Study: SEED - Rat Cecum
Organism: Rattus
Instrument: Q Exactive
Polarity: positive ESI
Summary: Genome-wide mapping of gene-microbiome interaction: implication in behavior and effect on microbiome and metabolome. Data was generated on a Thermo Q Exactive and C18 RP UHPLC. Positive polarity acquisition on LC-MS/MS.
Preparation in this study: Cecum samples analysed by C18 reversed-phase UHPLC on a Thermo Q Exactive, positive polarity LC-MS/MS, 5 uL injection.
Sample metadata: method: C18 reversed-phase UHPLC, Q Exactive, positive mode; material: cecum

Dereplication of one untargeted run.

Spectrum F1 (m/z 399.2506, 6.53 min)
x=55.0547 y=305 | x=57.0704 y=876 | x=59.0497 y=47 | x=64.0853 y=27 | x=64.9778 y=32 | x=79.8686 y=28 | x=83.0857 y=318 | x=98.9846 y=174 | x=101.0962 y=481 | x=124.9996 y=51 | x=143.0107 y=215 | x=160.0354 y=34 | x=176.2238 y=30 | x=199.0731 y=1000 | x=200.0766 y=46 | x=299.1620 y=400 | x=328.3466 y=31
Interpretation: Assigned ions: 299.1620 C12H28O6P+, 199.0731 C6H16O5P+, 101.0962 C6H13O+, 57.0704 C4H9+. Tri(butoxyethyl)phosphate, CCCCOCCOP(=O)(OCCOCCCC)OCCOCCCC; C18H39O7P, [M+H]+. No standard was run. Likely class: Organic phosphoric acids and derivatives. (p = 0.97).
Ranked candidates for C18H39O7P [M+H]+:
- 0.97 Tri(butoxyethyl)phosphate, CCCCOCCOP(=O)(OCCOCCCC)OCCOCCCC
- 0.03 not listed

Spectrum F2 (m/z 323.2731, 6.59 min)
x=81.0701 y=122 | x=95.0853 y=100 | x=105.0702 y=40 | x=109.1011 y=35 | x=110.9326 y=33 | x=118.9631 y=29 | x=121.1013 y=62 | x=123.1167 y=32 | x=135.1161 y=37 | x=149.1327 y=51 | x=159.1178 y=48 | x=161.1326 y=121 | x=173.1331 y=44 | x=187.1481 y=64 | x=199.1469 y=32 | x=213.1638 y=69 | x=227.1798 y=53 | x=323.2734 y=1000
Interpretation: Main product ions: 161.1326 C12H17+, 81.0701 C6H9+. Ion formula C24H35+; adduct and structure open. (p = 0.94)

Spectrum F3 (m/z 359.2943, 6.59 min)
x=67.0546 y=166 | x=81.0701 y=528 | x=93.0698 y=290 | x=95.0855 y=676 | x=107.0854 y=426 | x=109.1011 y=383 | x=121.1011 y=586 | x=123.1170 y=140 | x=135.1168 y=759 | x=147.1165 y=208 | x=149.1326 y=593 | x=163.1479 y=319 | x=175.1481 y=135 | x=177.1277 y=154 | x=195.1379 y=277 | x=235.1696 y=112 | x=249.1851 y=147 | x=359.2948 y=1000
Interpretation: [M+H-H2O]+, C24H40O3, CC(CCC(=O)O)C1CCC2C3CCC4CC(O)CCC4(C)C3CCC12C, Lithocholic acid [level 2]. Belongs to Lipids and lipid-like molecules / Steroids and steroid derivatives.

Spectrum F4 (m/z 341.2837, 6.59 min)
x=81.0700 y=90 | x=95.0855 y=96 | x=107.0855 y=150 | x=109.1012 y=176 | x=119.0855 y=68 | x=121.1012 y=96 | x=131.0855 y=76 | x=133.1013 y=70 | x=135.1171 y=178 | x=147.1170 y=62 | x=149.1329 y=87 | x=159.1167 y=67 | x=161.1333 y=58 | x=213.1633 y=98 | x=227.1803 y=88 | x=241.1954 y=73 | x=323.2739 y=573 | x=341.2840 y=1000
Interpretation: Ion formula C24H37O+; adduct and structure open. Likely class: Steroids and steroid derivatives. (p = 1.00).
Ranked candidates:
- 0.04 CC(CCC=O)C1CCC2C3CCC4CC(O)CCC4(C)C3=CCC12C as [M+H-H2O]+
- 0.03 CC(=O)CCCC1CCC2C3CC=C4CC(O)CCC4(C)C3CCC12C as [M+H-H2O]+
- 0.03 Lithocholic acid, CC(CCC(=O)O)C1CCC2C3CCC4CC(O)CCC4(C)C3CCC12C as [M+H-2H2O]+
- 0.90 not listed

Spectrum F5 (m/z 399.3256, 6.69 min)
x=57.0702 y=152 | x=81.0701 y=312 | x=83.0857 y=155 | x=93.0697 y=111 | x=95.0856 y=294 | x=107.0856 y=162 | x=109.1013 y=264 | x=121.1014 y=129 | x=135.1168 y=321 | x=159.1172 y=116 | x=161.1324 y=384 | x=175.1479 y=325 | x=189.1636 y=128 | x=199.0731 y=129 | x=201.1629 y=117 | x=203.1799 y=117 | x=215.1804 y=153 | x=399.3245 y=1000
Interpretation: Ion formula C27H43O2+; adduct and structure open. Likely class: Steroids and steroid derivatives. (p = 1.00).
Ranked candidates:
- 0.07 3-hydroxy-5-cholestenoic acid, CC(CCCC(C)C1CCC2C3CC=C4CC(O)CCC4(C)C3CCC12C)C(=O)O as [M+H-H2O]+
- 0.06 3beta,7beta-Dihydroxy-5beta-cholestan-26-oic acid, CC(CCCC(C)C1CCC2C3C(O)CC4CC(O)CCC4(C)C3CCC12C)C(=O)O as [M+H-2H2O]+
- 0.87 not listed

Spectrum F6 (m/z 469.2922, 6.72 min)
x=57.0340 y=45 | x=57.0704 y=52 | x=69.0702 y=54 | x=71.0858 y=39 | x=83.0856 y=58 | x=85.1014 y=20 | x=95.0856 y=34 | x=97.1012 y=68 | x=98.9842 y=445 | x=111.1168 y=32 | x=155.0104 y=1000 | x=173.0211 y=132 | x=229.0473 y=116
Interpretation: Lipid LPG O-16:1 (C22H45O8P, [M+H]+); chains and positions are not fixed. (p = 0.93)

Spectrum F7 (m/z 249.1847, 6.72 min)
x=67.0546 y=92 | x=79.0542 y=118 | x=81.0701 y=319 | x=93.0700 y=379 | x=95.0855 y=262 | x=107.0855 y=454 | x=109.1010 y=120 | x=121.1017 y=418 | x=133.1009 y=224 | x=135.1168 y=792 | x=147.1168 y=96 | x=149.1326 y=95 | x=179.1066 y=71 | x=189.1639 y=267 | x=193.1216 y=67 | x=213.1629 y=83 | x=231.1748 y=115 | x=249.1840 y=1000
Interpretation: Fragment formulas: 135.1168 C10H15+, 107.0855 C8H11+. Ion formula C16H25O2+; adduct and structure open. (p = 1.00)

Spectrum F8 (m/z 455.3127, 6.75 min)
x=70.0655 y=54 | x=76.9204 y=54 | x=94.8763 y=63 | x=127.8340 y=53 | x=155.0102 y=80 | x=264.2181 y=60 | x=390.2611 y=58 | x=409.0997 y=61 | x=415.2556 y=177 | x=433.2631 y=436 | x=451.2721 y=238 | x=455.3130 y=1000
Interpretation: No confident match or formula.

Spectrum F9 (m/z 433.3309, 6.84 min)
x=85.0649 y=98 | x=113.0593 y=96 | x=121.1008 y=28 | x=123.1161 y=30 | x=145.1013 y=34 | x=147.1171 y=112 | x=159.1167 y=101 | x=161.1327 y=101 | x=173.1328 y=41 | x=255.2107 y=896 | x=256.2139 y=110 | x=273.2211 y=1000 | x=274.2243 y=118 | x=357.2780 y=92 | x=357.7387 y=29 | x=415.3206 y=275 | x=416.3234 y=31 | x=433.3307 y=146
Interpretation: Ion formula C27H45O4+; adduct and structure open. (p = 1.00)

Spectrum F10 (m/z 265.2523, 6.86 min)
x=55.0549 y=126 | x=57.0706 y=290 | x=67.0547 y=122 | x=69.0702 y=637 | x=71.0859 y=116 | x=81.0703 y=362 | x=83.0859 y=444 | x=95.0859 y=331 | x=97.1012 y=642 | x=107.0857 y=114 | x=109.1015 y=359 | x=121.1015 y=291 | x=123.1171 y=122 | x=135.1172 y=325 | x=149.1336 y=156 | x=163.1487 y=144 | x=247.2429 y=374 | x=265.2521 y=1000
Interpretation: C18H34O2, seen as [M+H-H2O]+: FA 18:1. Class: fatty acid.

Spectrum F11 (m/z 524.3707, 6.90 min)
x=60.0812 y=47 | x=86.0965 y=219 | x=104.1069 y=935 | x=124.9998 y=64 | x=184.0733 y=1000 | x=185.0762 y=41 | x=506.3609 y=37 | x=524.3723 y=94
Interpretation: Lipid: LPC 18:0 (C26H54NO7P, [M+H]+).

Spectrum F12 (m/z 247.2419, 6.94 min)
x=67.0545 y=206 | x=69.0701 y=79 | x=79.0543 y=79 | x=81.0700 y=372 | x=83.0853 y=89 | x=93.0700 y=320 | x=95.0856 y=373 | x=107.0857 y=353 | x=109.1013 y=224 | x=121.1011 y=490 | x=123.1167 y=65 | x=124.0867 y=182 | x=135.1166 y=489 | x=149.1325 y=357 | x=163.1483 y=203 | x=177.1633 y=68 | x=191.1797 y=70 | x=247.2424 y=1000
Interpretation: Ion formula C18H31+; adduct and structure open. (p = 1.00)

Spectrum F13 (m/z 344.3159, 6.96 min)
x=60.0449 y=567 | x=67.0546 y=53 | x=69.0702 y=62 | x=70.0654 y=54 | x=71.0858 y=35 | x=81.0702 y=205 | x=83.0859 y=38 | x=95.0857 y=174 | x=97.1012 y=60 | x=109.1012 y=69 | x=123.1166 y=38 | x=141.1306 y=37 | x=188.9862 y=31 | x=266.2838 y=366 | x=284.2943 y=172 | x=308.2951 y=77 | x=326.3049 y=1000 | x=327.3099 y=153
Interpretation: Fragments: 326.3049 C20H40NO2+, 266.2838 C18H36N+, 60.0449 C2H6NO+. Lipid Cer 20:0;O2 (C20H41NO3, [M+H]+); chains and positions are not fixed. (p = 0.92)

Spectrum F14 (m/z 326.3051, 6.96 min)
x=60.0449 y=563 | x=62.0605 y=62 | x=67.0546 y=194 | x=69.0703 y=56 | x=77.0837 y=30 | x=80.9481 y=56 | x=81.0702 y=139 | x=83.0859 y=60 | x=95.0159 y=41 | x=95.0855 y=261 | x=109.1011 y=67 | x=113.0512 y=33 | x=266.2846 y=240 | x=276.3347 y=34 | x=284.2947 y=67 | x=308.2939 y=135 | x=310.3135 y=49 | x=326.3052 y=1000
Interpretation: Assigned ions: 266.2846 C18H36N+, 95.0855 C7H11+, 67.0546 C5H7+, 60.0449 C2H6NO+. Ion formula C20H40NO2+; adduct and structure open. (p = 1.00) Possibly an in-source product of F13.

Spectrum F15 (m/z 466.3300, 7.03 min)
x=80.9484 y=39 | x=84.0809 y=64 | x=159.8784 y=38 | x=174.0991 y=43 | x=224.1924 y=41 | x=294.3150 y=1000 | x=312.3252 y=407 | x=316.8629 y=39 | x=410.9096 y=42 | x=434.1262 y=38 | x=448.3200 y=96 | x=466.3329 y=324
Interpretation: C23H49NO6P+; most likely C23H48NO6P as [M+H]+. No structure assigned. Likely class: Glycerophospholipids. (p = 0.94)

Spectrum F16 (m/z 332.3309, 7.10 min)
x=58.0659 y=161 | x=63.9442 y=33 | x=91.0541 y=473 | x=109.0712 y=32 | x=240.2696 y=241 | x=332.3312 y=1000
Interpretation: Benzyl-dimethyl-tetradecylammonium, CCCCCCCCCCCCCC[N+](C)(C)Cc1ccccc1 or a close isomer (C23H42N, [M]+). Likely class: Benzene and substituted derivatives. (p = 0.96).
Ranked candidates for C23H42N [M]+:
- 0.96 Benzyl-dimethyl-tetradecylammonium, CCCCCCCCCCCCCC[N+](C)(C)Cc1ccccc1
- 0.04 not listed

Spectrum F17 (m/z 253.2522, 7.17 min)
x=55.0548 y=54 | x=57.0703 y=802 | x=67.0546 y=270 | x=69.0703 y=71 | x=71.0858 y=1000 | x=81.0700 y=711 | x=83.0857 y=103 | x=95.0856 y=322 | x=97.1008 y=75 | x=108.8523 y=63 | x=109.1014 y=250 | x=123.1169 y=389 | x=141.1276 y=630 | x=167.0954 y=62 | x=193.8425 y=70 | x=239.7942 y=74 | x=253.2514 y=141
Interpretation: Ion formula C17H33O+; adduct and structure open. Likely class: Fatty Acyls. (p = 1.00)

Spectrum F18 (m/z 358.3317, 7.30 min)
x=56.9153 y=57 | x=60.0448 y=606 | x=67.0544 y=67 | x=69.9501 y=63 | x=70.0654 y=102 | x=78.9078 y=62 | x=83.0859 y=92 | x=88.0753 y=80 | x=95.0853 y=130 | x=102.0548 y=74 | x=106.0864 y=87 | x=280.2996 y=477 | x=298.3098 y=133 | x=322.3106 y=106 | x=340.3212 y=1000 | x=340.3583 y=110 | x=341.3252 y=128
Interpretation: Assigned ions: 340.3212 C21H42NO2+, 322.3106 C21H40NO+, 298.3098 C19H40NO+, 280.2996 C19H38N+, 95.0853 C7H11+, 60.0448 C2H6NO+. Lipid Cer 21:0;O2 (C21H43NO3, [M+H]+); chains and positions are not fixed. (p = 0.95)

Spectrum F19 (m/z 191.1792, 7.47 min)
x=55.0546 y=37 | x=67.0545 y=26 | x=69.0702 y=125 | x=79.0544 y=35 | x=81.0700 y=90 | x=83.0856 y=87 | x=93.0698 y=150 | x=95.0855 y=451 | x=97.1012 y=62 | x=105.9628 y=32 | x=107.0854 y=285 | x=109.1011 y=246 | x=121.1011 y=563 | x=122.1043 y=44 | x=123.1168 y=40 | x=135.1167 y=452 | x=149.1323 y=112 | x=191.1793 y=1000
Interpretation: Fragment formulas: 135.1167 C10H15+, 121.1011 C9H13+. Ion formula C14H23+; adduct and structure open. (p = 1.00)

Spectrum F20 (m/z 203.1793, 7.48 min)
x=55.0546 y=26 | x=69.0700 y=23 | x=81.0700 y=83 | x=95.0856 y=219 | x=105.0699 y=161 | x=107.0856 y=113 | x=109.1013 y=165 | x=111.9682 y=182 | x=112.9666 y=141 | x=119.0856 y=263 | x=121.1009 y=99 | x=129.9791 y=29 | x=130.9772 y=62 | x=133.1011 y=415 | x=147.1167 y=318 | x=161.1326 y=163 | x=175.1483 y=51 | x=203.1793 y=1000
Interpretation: Fragment formulas: 161.1326 C12H17+, 147.1167 C11H15+, 133.1011 C10H13+, 119.0856 C9H11+, 109.1013 C8H13+, 95.0856 C7H11+. Ion formula C15H23+; adduct and structure open. (p = 1.00)

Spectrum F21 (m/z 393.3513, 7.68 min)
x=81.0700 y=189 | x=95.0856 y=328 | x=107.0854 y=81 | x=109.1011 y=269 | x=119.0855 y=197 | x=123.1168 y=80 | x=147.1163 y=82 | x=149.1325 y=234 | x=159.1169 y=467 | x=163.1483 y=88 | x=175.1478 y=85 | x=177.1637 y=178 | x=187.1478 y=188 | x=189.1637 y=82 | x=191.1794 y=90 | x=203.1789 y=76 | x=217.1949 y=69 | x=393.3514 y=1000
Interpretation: Ion formula probably C29H45+. (p = 0.81)

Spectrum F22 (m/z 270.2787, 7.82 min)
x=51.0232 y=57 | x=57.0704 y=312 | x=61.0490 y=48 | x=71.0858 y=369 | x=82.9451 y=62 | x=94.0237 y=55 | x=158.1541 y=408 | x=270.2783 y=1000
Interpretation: C17H36NO+; most likely C17H35NO as [M+H]+. No structure assigned. (p = 0.96).
Ranked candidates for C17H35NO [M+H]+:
- 0.28 N,N-bis(2-ethylhexyl)formamide, CCCCC(CC)CN(C=O)CC(CC)CCCC
- 0.06 N,N-dioctylformamide, CCCCCCCCN(C=O)CCCCCCCC
- 0.04 N-octylnonanamide, CCCCCCCCNC(=O)CCCCCCCC
- 0.62 not listed

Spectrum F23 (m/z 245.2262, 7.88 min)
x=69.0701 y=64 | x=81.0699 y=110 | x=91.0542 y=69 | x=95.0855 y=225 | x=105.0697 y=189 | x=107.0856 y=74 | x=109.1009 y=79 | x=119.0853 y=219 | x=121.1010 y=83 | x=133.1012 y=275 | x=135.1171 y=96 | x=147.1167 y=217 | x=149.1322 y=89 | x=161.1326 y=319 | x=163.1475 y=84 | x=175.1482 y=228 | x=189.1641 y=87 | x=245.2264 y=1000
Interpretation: Peaks explained: 175.1482 C13H19+, 161.1326 C12H17+, 133.1012 C10H13+. Ion formula C18H29+; adduct and structure open. (p = 1.00)

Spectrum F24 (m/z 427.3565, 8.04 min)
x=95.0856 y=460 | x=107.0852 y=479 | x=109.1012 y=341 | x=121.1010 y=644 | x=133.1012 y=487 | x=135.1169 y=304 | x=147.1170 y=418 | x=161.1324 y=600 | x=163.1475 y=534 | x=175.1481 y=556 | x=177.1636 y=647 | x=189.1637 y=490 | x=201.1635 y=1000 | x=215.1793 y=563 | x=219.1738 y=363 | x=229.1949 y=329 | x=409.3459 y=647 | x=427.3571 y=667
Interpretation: Ion formula C29H47O2+; adduct and structure open. (p = 1.00)

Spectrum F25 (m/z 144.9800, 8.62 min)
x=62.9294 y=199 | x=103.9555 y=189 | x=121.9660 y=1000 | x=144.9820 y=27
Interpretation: Unassigned.

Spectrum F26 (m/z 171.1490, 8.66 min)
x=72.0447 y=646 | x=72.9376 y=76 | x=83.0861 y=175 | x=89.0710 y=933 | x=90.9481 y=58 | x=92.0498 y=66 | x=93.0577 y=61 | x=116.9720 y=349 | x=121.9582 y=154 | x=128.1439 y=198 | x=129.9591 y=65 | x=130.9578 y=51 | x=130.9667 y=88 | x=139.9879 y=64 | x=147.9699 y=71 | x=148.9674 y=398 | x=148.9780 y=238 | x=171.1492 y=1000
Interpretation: C9H19N2O+; most likely C9H18N2O as [M+H]+. No structure assigned. (p = 0.95).
Ranked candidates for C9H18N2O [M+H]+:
- 0.31 3-Cyclohexyl-1,1-dimethylurea, CN(C)C(=O)NC1CCCCC1
- 0.69 not listed

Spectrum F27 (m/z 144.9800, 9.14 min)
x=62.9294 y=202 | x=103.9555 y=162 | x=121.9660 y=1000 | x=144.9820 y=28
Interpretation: No confident match or formula.

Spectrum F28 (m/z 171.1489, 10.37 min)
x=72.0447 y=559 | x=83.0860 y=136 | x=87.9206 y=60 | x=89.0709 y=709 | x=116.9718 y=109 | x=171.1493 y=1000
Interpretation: C9H19N2O+; most likely C9H18N2O as [M+H]+. No structure assigned. (p = 0.94).
Ranked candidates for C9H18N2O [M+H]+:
- 0.35 3-Cyclohexyl-1,1-dimethylurea, CN(C)C(=O)NC1CCCCC1
- 0.65 not listed

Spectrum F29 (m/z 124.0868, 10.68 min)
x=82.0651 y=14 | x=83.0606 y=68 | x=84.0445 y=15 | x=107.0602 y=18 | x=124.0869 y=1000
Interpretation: Main product ions: 107.0602 C6H7N2+, 83.0606 C4H7N2+, 82.0651 C5H8N+. Ion formula C6H10N3+; adduct and structure open. (p = 1.00)

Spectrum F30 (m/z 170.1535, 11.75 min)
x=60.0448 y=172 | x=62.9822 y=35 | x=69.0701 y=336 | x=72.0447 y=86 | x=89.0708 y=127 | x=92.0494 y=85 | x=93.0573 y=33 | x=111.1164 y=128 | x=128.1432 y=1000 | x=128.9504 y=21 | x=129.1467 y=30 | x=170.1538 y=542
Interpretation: Fragments: 128.1432 C8H18N+, 69.0701 C5H9+. Ion formula C10H20NO+; adduct and structure open. (p = 1.00)

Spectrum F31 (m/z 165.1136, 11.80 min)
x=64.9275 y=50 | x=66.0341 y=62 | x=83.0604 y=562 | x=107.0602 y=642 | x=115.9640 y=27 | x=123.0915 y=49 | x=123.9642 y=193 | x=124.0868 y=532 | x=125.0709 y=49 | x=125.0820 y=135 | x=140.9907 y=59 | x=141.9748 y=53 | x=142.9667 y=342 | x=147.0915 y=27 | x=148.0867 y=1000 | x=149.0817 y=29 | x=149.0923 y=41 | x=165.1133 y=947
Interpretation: Ion formula C8H13N4+; adduct and structure open. (p = 1.00)

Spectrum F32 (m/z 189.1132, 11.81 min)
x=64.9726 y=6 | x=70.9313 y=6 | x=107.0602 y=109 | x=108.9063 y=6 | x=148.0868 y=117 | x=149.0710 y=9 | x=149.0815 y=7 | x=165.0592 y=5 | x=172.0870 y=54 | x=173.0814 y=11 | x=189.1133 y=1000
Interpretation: Assigned ions: 148.0868 C8H10N3+, 107.0602 C6H7N2+. Ion formula C10H13N4+; adduct and structure open. (p = 0.99)
